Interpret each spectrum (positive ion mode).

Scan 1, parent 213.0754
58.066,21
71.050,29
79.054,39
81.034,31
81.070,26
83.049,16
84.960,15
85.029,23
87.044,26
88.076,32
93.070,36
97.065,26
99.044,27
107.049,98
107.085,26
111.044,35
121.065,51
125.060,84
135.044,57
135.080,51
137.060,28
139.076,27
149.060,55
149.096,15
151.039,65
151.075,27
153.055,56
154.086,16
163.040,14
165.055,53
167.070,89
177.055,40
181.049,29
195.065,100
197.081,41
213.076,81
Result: The ion is C10H13O5+. Eluted at 64 s.
Peaks: 71.050: C4H7O+ | 79.054: C6H7+ | 81.034: C5H5O+ | 81.070: C6H9+ | 83.049: C5H7O+ | 85.029: C4H5O2+ | 87.044: C4H7O2+ | 93.070: C7H9+ | 97.065: C6H9O+ | 99.044: C5H7O2+ | 107.049: C7H7O+ | 107.085: C8H11+ | 111.044: C6H7O2+ | 121.065: C8H9O+ loss of C2H4O4 | 125.060: C7H9O2+ loss of C3H4O3 | 135.044: C8H7O2+ loss of C2H6O3 | 135.080: C9H11O+ loss of CH2O4 | 137.060: C8H9O2+ loss of C2H4O3 | 139.076: C8H11O2+ loss of C2H2O3 | 149.060: C9H9O2+ loss of CH2O2 + H2O | 151.039: C8H7O3+ loss of C2H6O2 | 151.075: C9H11O2+ loss of CH2O3 | 153.055: C8H9O3+ loss of C2H4O2 | 163.040: C9H7O3+ loss of CH6O2 | 165.055: C9H9O3+ loss of CH4O2 | 167.070: C9H11O3+ loss of CH2O2 | 177.055: C10H9O3+ loss of 2 H2O | 181.049: C9H9O4+ loss of CH4O | 195.065: C10H11O4+ loss of H2O | 213.076: C10H13O5+ precursor

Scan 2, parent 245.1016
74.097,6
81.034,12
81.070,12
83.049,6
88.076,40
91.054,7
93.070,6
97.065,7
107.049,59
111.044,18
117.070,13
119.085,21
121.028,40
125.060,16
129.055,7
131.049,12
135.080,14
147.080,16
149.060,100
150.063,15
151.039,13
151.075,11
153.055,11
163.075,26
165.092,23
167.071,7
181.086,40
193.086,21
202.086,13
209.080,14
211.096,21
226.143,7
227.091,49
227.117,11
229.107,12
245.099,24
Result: C11H17O6+; most likely C11H16O6 as [M+H]+. No structure assigned. Eluted at 67 s.
Peaks: 81.034: C5H5O+ | 81.070: C6H9+ | 83.049: C5H7O+ | 91.054: C7H7+ | 93.070: C7H9+ | 97.065: C6H9O+ | 107.049: C7H7O+ | 111.044: C6H7O2+ | 117.070: C9H9+ | 119.085: C9H11+ | 121.028: C7H5O2+ | 125.060: C7H9O2+ | 129.055: C6H9O3+ | 131.049: C9H7O+ | 135.080: C9H11O+ | 147.080: C10H11O+ loss of CH6O5 | 149.060: C9H9O2+ loss of C2H8O4 | 151.039: C8H7O3+ loss of C3H10O3 | 151.075: C9H11O2+ loss of C2H6O4 | 153.055: C8H9O3+ loss of C3H8O3 | 163.075: C10H11O2+ loss of CH6O4 | 165.092: C10H13O2+ loss of CH4O4 | 167.071: C9H11O3+ loss of C2H6O3 | 181.086: C10H13O3+ loss of CH2O2 + H2O | 209.080: C11H13O4+ loss of 2 H2O | 227.091: C11H15O5+ loss of H2O | 245.099: C11H17O6+ precursor

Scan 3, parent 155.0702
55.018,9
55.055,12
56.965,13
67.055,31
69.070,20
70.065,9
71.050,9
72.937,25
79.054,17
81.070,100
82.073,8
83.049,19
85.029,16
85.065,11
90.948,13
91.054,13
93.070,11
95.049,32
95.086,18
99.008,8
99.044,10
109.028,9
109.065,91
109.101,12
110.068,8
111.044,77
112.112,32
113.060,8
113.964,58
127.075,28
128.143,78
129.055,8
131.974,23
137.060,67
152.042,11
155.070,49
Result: The ion is C8H11O3+. Eluted at 76 s.
Peaks: 55.018: C3H3O+ | 55.055: C4H7+ | 67.055: C5H7+ loss of C3H4O3 | 69.070: C5H9+ loss of C3H2O3 | 71.050: C4H7O+ loss of C4H4O2 | 79.054: C6H7+ loss of C2H4O3 | 81.070: C6H9+ loss of C2H2O3 | 83.049: C5H7O+ loss of C3H4O2 | 85.029: C4H5O2+ loss of C4H6O | 85.065: C5H9O+ loss of C3H2O2 | 91.054: C7H7+ loss of CH2O2 + H2O | 93.070: C7H9+ loss of CH2O3 | 95.049: C6H7O+ loss of C2H4O2 | 99.008: C4H3O3+ loss of C4H8 | 99.044: C5H7O2+ loss of C3H4O | 109.028: C6H5O2+ loss of C2H6O | 109.065: C7H9O+ loss of CH2O2 | 111.044: C6H7O2+ loss of C2H4O | 113.060: C6H9O2+ loss of C2H2O | 127.075: C7H11O2+ loss of CO | 129.055: C6H9O3+ loss of C2H2 | 137.060: C8H9O2+ loss of H2O | 155.070: C8H11O3+ precursor

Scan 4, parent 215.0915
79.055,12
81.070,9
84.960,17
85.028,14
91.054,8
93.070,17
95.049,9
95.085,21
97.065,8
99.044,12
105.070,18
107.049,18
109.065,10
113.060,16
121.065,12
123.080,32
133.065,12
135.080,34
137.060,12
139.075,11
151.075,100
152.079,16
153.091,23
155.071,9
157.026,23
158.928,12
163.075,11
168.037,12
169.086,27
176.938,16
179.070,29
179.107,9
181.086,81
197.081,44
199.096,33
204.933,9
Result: The ion is C10H15O5+. Eluted at 76 s.
Peaks: 79.055: C6H7+ | 81.070: C6H9+ | 85.028: C4H5O2+ | 91.054: C7H7+ | 93.070: C7H9+ | 95.049: C6H7O+ | 95.085: C7H11+ | 97.065: C6H9O+ | 99.044: C5H7O2+ | 105.070: C8H9+ | 107.049: C7H7O+ | 109.065: C7H9O+ | 113.060: C6H9O2+ | 121.065: C8H9O+ loss of C2H6O4 | 123.080: C8H11O+ loss of C2H4O4 | 133.065: C9H9O+ loss of CH6O4 | 135.080: C9H11O+ loss of CH4O4 | 137.060: C8H9O2+ loss of C2H6O3 | 139.075: C8H11O2+ loss of C2H4O3 | 151.075: C9H11O2+ loss of CH2O2 + H2O | 153.091: C9H13O2+ loss of CH2O3 | 155.071: C8H11O3+ loss of C2H4O2 | 169.086: C9H13O3+ loss of CH2O2 | 179.070: C10H11O3+ loss of 2 H2O | 197.081: C10H13O4+ loss of H2O

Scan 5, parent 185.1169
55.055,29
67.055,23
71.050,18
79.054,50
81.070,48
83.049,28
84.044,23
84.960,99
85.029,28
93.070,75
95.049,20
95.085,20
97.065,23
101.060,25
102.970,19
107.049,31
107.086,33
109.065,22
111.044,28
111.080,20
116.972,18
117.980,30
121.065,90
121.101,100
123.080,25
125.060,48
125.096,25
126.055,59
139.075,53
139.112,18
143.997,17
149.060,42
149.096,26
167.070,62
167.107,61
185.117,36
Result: C10H17O3+; most likely C10H16O3 as [M+H]+. No structure assigned. Eluted at 77 s.
Peaks: 55.055: C4H7+ | 67.055: C5H7+ | 71.050: C4H7O+ | 79.054: C6H7+ | 81.070: C6H9+ | 83.049: C5H7O+ | 85.029: C4H5O2+ | 93.070: C7H9+ loss of C3H8O3 | 95.049: C6H7O+ loss of C4H10O2 | 95.085: C7H11+ loss of C3H6O3 | 97.065: C6H9O+ loss of C4H8O2 | 101.060: C5H9O2+ loss of C5H8O | 107.049: C7H7O+ loss of C3H10O2 | 107.086: C8H11+ loss of C2H6O3 | 109.065: C7H9O+ loss of C3H8O2 | 111.044: C6H7O2+ loss of C4H10O | 111.080: C7H11O+ loss of C3H6O2 | 121.065: C8H9O+ loss of C2H8O2 | 123.080: C8H11O+ loss of C2H6O2 | 125.060: C7H9O2+ loss of C3H8O | 125.096: C8H13O+ loss of C2H4O2 | 139.075: C8H11O2+ loss of C2H6O | 139.112: C9H15O+ loss of CH2O2 | 149.096: C10H13O+ loss of 2 H2O | 167.107: C10H15O2+ loss of H2O | 185.117: C10H17O3+ precursor

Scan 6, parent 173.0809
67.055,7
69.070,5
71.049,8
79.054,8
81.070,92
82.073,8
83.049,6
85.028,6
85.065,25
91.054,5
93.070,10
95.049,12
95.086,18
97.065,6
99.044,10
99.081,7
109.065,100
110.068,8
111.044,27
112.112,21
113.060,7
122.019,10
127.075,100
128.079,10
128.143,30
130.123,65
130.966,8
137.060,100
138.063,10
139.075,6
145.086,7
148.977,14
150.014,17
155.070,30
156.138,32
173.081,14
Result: The ion is C8H13O4+. Eluted at 78 s.
Peaks: 67.055: C5H7+ | 69.070: C5H9+ | 71.049: C4H7O+ | 79.054: C6H7+ loss of C2H6O4 | 81.070: C6H9+ loss of C2H4O4 | 83.049: C5H7O+ loss of C3H6O3 | 85.028: C4H5O2+ loss of C4H8O2 | 85.065: C5H9O+ loss of C3H4O3 | 91.054: C7H7+ loss of CH6O4 | 93.070: C7H9+ loss of CH4O4 | 95.049: C6H7O+ loss of C2H6O3 | 95.086: C7H11+ loss of CH2O4 | 97.065: C6H9O+ loss of C2H4O3 | 99.044: C5H7O2+ loss of C3H6O2 | 99.081: C6H11O+ loss of C2H2O3 | 109.065: C7H9O+ loss of CH2O2 + H2O | 111.044: C6H7O2+ loss of C2H6O2 | 113.060: C6H9O2+ loss of C2H4O2 | 127.075: C7H11O2+ loss of CH2O2 | 137.060: C8H9O2+ loss of 2 H2O | 145.086: C7H13O3+ loss of CO | 155.070: C8H11O3+ loss of H2O | 173.081: C8H13O4+ precursor

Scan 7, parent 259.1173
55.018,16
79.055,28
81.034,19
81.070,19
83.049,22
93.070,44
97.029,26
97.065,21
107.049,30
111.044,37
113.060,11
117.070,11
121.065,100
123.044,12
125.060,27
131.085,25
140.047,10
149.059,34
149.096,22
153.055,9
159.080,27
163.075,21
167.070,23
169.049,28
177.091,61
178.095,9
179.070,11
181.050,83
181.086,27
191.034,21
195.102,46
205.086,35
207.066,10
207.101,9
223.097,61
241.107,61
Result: C12H19O6+; most likely C12H18O6 as [M+H]+. No structure assigned. Eluted at 87 s.
Peaks: 55.018: C3H3O+ | 79.055: C6H7+ | 81.034: C5H5O+ | 81.070: C6H9+ | 83.049: C5H7O+ | 93.070: C7H9+ | 97.029: C5H5O2+ | 97.065: C6H9O+ | 107.049: C7H7O+ | 111.044: C6H7O2+ | 113.060: C6H9O2+ | 117.070: C9H9+ | 121.065: C8H9O+ | 123.044: C7H7O2+ | 125.060: C7H9O2+ | 131.085: C10H11+ | 149.059: C9H9O2+ | 149.096: C10H13O+ | 153.055: C8H9O3+ | 159.080: C11H11O+ | 163.075: C10H11O2+ loss of C2H8O4 | 167.070: C9H11O3+ loss of C3H8O3 | 169.049: C8H9O4+ loss of C4H10O2 | 177.091: C11H13O2+ loss of CH6O4 | 179.070: C10H11O3+ loss of C2H8O3 | 181.050: C9H9O4+ loss of C3H10O2 | 181.086: C10H13O3+ loss of C2H6O3 | 195.102: C11H15O3+ loss of CH2O2 + H2O | 205.086: C12H13O3+ loss of 3 H2O | 207.066: C11H11O4+ loss of CH8O2 | 223.097: C12H15O4+ loss of 2 H2O | 241.107: C12H17O5+ loss of H2O

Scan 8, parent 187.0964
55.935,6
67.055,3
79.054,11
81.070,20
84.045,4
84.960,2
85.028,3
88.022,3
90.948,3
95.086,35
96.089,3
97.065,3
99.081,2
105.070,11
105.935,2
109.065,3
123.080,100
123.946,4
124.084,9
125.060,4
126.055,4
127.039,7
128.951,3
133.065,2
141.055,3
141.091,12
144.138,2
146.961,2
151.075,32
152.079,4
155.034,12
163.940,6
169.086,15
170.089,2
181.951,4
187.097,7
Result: The ion is C9H15O4+. Eluted at 88 s.
Peaks: 79.054: C6H7+ | 81.070: C6H9+ | 95.086: C7H11+ loss of C2H4O4 | 105.070: C8H9+ loss of CH6O4 | 123.080: C8H11O+ loss of CH2O2 + H2O | 127.039: C6H7O3+ loss of C3H8O | 141.091: C8H13O2+ loss of CH2O2 | 151.075: C9H11O2+ loss of 2 H2O | 169.086: C9H13O3+ loss of H2O | 187.097: C9H15O4+ precursor

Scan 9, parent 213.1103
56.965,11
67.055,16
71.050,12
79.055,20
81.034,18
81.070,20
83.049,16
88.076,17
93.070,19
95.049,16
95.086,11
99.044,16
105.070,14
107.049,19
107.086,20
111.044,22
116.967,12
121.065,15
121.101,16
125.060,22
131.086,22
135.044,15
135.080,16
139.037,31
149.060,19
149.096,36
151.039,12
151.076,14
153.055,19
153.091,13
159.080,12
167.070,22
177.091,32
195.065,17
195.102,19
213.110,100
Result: The ion is C11H17O4+. Eluted at 89 s.
Peaks: 67.055: C5H7+ | 71.050: C4H7O+ | 79.055: C6H7+ | 81.034: C5H5O+ | 81.070: C6H9+ | 83.049: C5H7O+ | 93.070: C7H9+ | 95.049: C6H7O+ | 95.086: C7H11+ | 99.044: C5H7O2+ | 105.070: C8H9+ | 107.049: C7H7O+ | 107.086: C8H11+ | 111.044: C6H7O2+ | 121.065: C8H9O+ loss of C3H8O3 | 125.060: C7H9O2+ loss of C4H8O2 | 131.086: C10H11+ loss of CH6O4 | 135.044: C8H7O2+ loss of C3H10O2 | 135.080: C9H11O+ loss of C2H6O3 | 149.060: C9H9O2+ loss of C2H8O2 | 149.096: C10H13O+ loss of CH2O2 + H2O | 151.039: C8H7O3+ loss of C3H10O | 151.076: C9H11O2+ loss of C2H6O2 | 153.055: C8H9O3+ loss of C3H8O | 153.091: C9H13O2+ loss of C2H4O2 | 159.080: C11H11O+ loss of 3 H2O | 167.070: C9H11O3+ loss of C2H6O | 177.091: C11H13O2+ loss of 2 H2O | 195.102: C11H15O3+ loss of H2O | 213.110: C11H17O4+ precursor

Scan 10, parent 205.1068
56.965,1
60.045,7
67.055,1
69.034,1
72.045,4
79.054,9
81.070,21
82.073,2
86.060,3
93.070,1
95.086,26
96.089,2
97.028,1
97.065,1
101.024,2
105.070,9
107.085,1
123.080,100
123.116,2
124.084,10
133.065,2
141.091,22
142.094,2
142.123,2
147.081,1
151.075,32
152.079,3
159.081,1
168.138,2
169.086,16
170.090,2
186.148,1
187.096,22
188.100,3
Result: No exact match. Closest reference: Hydroxysebacic acid, O=C(O)CCCCCCC(O)CC(=O)O ([M+H]+ 219.1227), shifted by -14.0157 (-CH2). Ion C9H17O5+, neutral C9H16O5. The scaffold is a hypothesis. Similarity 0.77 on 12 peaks. Eluted at 90 s.
Peaks: 67.055: C5H7+ | 69.034: C4H5O+ | 79.054: C6H7+ | 81.070: C6H9+ | 93.070: C7H9+ | 95.086: C7H11+ | 101.024: C4H5O3+ | 105.070: C8H9+ | 123.080: C8H11O+ loss of CH6O4 | 133.065: C9H9O+ loss of H8O4 | 141.091: C8H13O2+ loss of CH2O2 + H2O | 151.075: C9H11O2+ loss of 3 H2O | 169.086: C9H13O3+ loss of 2 H2O | 187.096: C9H15O4+ loss of H2O

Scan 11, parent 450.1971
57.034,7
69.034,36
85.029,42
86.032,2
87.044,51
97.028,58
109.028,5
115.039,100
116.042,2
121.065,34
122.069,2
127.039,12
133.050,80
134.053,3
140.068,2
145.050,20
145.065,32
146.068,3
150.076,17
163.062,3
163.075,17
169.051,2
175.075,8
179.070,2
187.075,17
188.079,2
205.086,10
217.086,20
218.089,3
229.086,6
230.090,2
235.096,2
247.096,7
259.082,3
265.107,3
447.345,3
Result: [M+NH4]+ of C19H28O11: osmanthuside H, OCC1(O)COC(OCC2OC(OCCc3ccc(O)cc3)C(O)C(O)C2O)C1O, or an isomer much like it. Class: Phenols. Eluted at 91 s.
Peaks: 57.034: C3H5O+ | 69.034: C4H5O+ | 85.029: C4H5O2+ | 87.044: C4H7O2+ | 97.028: C5H5O2+ | 109.028: C6H5O2+ | 115.039: C5H7O3+ | 121.065: C8H9O+ | 127.039: C6H7O3+ | 133.050: C5H9O4+ | 145.050: C6H9O4+ | 145.065: C10H9O+ | 150.076: C5H12NO4+ | 163.075: C10H11O2+ | 175.075: C11H11O2+ | 187.075: C12H11O2+ | 205.086: C12H13O3+ | 217.086: C13H13O3+ | 229.086: C14H13O3+ | 247.096: C14H15O4+

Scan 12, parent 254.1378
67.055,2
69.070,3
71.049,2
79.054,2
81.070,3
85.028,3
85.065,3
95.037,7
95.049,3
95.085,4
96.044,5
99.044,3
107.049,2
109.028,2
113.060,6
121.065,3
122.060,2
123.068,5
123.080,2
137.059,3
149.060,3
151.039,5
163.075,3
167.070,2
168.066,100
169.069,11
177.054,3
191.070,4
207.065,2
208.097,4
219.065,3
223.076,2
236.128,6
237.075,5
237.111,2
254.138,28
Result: The ion is C13H20NO4+. Eluted at 93 s.
Peaks: 96.044: C5H6NO+ | 113.060: C6H9O2+ | 151.039: C8H7O3+ | 168.066: C8H10NO3+ loss of C5H10O | 191.070: C11H11O3+ loss of C2H9NO | 208.097: C11H14NO3+ loss of C2H6O | 236.128: C13H18NO3+ loss of H2O | 254.138: C13H20NO4+ precursor

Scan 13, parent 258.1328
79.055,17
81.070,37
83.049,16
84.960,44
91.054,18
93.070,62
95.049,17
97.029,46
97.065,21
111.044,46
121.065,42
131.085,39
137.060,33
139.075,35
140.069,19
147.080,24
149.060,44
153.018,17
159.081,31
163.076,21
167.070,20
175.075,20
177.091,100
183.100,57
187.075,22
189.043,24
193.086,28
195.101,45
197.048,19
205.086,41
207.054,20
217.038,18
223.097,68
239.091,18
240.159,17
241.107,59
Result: The ion is C12H20NO5+. Eluted at 93 s.
Peaks: 79.055: C6H7+ | 81.070: C6H9+ | 83.049: C5H7O+ | 91.054: C7H7+ | 93.070: C7H9+ | 95.049: C6H7O+ | 97.029: C5H5O2+ | 97.065: C6H9O+ | 111.044: C6H7O2+ | 121.065: C8H9O+ | 131.085: C10H11+ | 137.060: C8H9O2+ | 139.075: C8H11O2+ | 147.080: C10H11O+ | 149.060: C9H9O2+ | 159.081: C11H11O+ loss of CH9NO4 | 163.076: C10H11O2+ loss of C2H9NO3 | 167.070: C9H11O3+ loss of C3H9NO2 | 175.075: C11H11O2+ loss of CH9NO3 | 177.091: C11H13O2+ loss of CH7NO3 | 187.075: C12H11O2+ loss of H9NO3 | 193.086: C11H13O3+ loss of CH7NO2 | 195.101: C11H15O3+ loss of CH5NO2 | 205.086: C12H13O3+ loss of 2 H2O + NH3 | 223.097: C12H15O4+ loss of H2O + NH3 | 241.107: C12H17O5+ loss of NH3

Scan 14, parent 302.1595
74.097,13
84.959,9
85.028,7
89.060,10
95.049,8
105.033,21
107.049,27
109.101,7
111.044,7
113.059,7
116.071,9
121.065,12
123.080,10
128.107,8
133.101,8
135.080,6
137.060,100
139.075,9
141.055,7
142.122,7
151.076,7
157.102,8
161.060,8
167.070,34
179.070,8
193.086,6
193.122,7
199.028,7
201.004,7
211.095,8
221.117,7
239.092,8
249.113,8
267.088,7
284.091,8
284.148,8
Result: The ion is C14H24NO6+. Eluted at 95 s.
Peaks: 74.097: C4H12N+ | 85.028: C4H5O2+ | 89.060: C4H9O2+ | 95.049: C6H7O+ | 105.033: C7H5O+ | 107.049: C7H7O+ | 109.101: C8H13+ | 111.044: C6H7O2+ | 113.059: C6H9O2+ | 116.071: C5H10NO2+ | 121.065: C8H9O+ | 123.080: C8H11O+ | 128.107: C7H14NO+ | 135.080: C9H11O+ | 137.060: C8H9O2+ | 139.075: C8H11O2+ | 141.055: C7H9O3+ | 142.122: C8H16NO+ | 151.076: C9H11O2+ | 157.102: C12H13+ | 161.060: C10H9O2+ | 167.070: C9H11O3+ | 193.086: C11H13O3+ | 193.122: C12H17O2+ | 211.095: C11H15O4+ loss of C3H9NO2 | 221.117: C13H17O3+ loss of CH7NO3 | 239.092: C12H15O5+ loss of C2H9NO | 249.113: C14H17O4+ loss of 2 H2O + NH3 | 284.148: C14H22NO5+ loss of H2O

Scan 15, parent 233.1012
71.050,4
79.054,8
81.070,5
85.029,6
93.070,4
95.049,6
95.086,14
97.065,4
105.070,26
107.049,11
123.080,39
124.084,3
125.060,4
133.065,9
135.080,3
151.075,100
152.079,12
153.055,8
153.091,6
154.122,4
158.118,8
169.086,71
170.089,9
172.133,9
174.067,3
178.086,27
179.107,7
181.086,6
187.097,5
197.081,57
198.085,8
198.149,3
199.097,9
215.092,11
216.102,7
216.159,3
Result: C10H17O6+; most likely C10H16O6 as [M+H]+. No structure assigned. Eluted at 95 s.
Peaks: 71.050: C4H7O+ | 79.054: C6H7+ | 81.070: C6H9+ | 85.029: C4H5O2+ | 93.070: C7H9+ | 95.049: C6H7O+ | 95.086: C7H11+ | 97.065: C6H9O+ | 105.070: C8H9+ | 107.049: C7H7O+ | 123.080: C8H11O+ | 125.060: C7H9O2+ | 133.065: C9H9O+ | 151.075: C9H11O2+ loss of CH6O4 | 153.055: C8H9O3+ loss of C2H8O3 | 153.091: C9H13O2+ loss of CH4O4 | 169.086: C9H13O3+ loss of CH2O2 + H2O | 187.097: C9H15O4+ loss of CH2O2 | 197.081: C10H13O4+ loss of 2 H2O | 215.092: C10H15O5+ loss of H2O

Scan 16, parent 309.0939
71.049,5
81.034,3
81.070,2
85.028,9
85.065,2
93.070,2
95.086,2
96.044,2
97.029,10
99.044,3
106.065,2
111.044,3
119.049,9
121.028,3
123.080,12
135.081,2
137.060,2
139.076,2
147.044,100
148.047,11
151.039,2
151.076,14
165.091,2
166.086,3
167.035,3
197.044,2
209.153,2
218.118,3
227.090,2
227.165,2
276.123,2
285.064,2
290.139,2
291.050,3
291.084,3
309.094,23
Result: The ion is C15H17O7+. Eluted at 96 s.
Peaks: 71.049: C4H7O+ | 85.028: C4H5O2+ | 97.029: C5H5O2+ | 119.049: C8H7O+ | 123.080: C8H11O+ | 147.044: C9H7O2+ | 151.076: C9H11O2+ | 309.094: C15H17O7+ precursor

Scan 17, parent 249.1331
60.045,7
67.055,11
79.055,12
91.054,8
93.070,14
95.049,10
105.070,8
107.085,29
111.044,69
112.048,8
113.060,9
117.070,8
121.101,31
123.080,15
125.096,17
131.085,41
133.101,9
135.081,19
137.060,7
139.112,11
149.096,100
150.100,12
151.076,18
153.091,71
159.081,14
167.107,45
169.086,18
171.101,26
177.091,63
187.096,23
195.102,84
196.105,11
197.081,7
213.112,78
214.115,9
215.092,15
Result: C11H21O6+; most likely C11H20O6 as [M+H]+. No structure assigned. Eluted at 96 s.
Peaks: 67.055: C5H7+ | 79.055: C6H7+ | 91.054: C7H7+ | 93.070: C7H9+ | 95.049: C6H7O+ | 105.070: C8H9+ | 107.085: C8H11+ | 111.044: C6H7O2+ | 113.060: C6H9O2+ | 117.070: C9H9+ | 123.080: C8H11O+ | 125.096: C8H13O+ | 131.085: C10H11+ | 135.081: C9H11O+ | 137.060: C8H9O2+ | 139.112: C9H15O+ | 149.096: C10H13O+ | 151.076: C9H11O2+ loss of C2H10O4 | 153.091: C9H13O2+ loss of C2H8O4 | 159.081: C11H11O+ loss of H10O5 | 167.107: C10H15O2+ loss of CH6O4 | 169.086: C9H13O3+ loss of C2H8O3 | 171.101: C9H15O3+ loss of C2H6O3 | 177.091: C11H13O2+ loss of H8O4 | 187.096: C9H15O4+ loss of C2H6O2 | 195.102: C11H15O3+ loss of 3 H2O | 197.081: C10H13O4+ loss of CH8O2 | 213.112: C11H17O4+ loss of 2 H2O | 215.092: C10H15O5+ loss of CH6O
Ranked candidates for C11H20O6 [M+H]+: O=C(O)CC(O)CCCCCC(O)CC(=O)O (in silico): 8% | O=C(O)CCCCC(O)CCC(O)CC(=O)O (in silico): 6% | none of these: 86%

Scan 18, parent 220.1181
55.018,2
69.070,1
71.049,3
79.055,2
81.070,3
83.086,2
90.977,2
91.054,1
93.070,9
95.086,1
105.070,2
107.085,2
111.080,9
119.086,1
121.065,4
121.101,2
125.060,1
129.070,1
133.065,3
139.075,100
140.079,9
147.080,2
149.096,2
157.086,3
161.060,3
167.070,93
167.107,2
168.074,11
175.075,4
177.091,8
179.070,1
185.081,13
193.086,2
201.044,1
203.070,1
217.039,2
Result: C9H18NO5+; most likely C9H14O5 as [M+NH4]+. No structure assigned. Eluted at 99 s.
Peaks: 93.070: C7H9+ | 111.080: C7H11O+ | 121.065: C8H9O+ loss of CH9NO4 | 139.075: C8H11O2+ loss of CH7NO3 | 167.070: C9H11O3+ loss of 2 H2O + NH3 | 185.081: C9H13O4+ loss of H2O + NH3
Ranked candidates for C9H14O5 [M+NH4]+: 4-oxononanedioic acid, O=C(O)CCCCC(=O)CCC(=O)O: 5% | 5-oxononanedioic acid, O=C(O)CCCC(=O)CCCC(=O)O: 5% | none of these: 90%

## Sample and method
Species: Mus musculus
Mass spectrometer: Q Exactive
Preparation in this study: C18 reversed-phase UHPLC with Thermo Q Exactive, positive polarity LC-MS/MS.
Study design: Untargeted metabolomics of mice exposed to sleep disruption.
Sample metadata: treatment: sleep disruption (group not specified); method: C18 reversed-phase UHPLC, positive mode, Q Exactive; strain: C57BL/6N
Data set: ONR MouseStudy
MassIVE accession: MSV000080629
